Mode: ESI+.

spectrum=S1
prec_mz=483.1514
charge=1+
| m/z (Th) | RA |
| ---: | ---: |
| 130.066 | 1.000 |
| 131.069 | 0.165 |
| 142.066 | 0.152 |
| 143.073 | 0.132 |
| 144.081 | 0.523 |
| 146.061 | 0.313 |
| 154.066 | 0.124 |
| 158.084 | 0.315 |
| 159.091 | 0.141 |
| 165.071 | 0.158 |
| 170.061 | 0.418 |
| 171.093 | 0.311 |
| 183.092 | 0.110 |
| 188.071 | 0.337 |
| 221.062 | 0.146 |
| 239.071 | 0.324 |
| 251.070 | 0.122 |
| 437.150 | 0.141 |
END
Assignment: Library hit: O=C(COc1ccc2c(-c3ccccc3)cc(=O)oc2c1)NC(Cc1c[nH]c2ccccc12)C(=O)O; C28H22N2O6; [M+H]+. RT = 5.1 min.
Peak formulas, by exact mass: m/z 130.066 C9H8N+ indolylmethyl (quinolinium); m/z 142.066 C10H8N+; m/z 144.081 C10H10N+; m/z 146.061 C9H8NO+; m/z 154.066 C11H8N+; m/z 159.091 C10H11N2+ tryptophan immonium; m/z 165.071 C13H9+; m/z 170.061 C11H8NO+; m/z 171.093 C11H11N2+; m/z 183.092 C12H11N2+; m/z 188.071 C11H10NO2+; m/z 221.062 C15H9O2+; m/z 239.071 C15H11O3+; m/z 251.070 C16H11O3+; m/z 437.150 C27H21N2O4+ loss of CH2O2

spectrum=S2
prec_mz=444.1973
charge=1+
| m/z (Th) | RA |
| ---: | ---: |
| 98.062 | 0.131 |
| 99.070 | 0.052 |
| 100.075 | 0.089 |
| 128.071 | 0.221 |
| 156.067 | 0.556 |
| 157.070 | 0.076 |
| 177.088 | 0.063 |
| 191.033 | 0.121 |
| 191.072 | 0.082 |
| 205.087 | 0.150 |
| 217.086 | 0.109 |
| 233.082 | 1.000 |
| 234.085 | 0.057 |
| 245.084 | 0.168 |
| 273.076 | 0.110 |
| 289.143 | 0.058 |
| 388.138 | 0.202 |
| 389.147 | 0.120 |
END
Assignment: Level 2: C24H29NO7 | [M+H]+ | O=c1cc(CCC)c2c(OCC(=O)N3CCCC3C(=O)O)cc3c(c2o1)CCC(C)(C)O3. RT = 5.1 min.
Peak formulas, by exact mass: m/z 98.062 C5H8NO+; m/z 100.075 C5H10NO+; m/z 128.071 C6H10NO2+; m/z 156.067 C7H10NO3+; m/z 191.033 C10H7O4+; m/z 191.072 C11H11O3+; m/z 205.087 C12H13O3+; m/z 217.086 C13H13O3+; m/z 233.082 C13H13O4+; m/z 245.084 C14H13O4+; m/z 273.076 C15H13O5+; m/z 289.143 C17H21O4+; m/z 388.138 C20H22NO7+ loss of C4H8

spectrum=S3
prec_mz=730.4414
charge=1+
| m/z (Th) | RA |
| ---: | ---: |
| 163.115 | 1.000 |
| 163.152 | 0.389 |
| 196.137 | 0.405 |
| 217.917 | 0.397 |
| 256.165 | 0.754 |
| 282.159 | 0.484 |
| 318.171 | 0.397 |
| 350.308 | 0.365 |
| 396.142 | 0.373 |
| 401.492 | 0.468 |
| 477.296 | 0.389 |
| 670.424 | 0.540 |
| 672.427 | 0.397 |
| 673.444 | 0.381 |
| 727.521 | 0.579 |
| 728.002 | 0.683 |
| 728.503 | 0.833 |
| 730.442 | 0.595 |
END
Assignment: Lipid: PE 36:9 (C41H64NO8P, [M+H]+). RT = 7.9 min.
Peak formulas, by exact mass: m/z 350.308 C22H40NO2+; m/z 670.424 C39H61NO6P+ loss of C2H4O2; m/z 730.442 C41H65NO8P+ (precursor)

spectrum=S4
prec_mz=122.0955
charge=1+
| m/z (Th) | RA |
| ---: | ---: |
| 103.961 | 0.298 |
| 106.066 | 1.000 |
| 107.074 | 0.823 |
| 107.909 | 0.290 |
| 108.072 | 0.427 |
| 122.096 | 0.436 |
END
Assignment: Likely formula C8H11N ([M+H]+, ion C8H12N+). Confidence 0.97. RT = 8.9 min.
Peak formulas, by exact mass: m/z 106.066 C7H8N+ loss of CH4; m/z 122.096 C8H12N+ (precursor)
Candidates for C8H11N [M+H]+, with the chance of each: N,N-Dimethylaniline, CN(C)c1ccccc1 36%; 2,4,6-Trimethylpyridine, Cc1cc(C)nc(C)c1 11%; something else 53%

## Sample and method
Mass spectrometer: maXis
Run type: standard
Material: natural product library compound MLS001162685
Method: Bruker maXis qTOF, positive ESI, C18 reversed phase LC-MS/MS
Dataset: NIH Natural Products Library
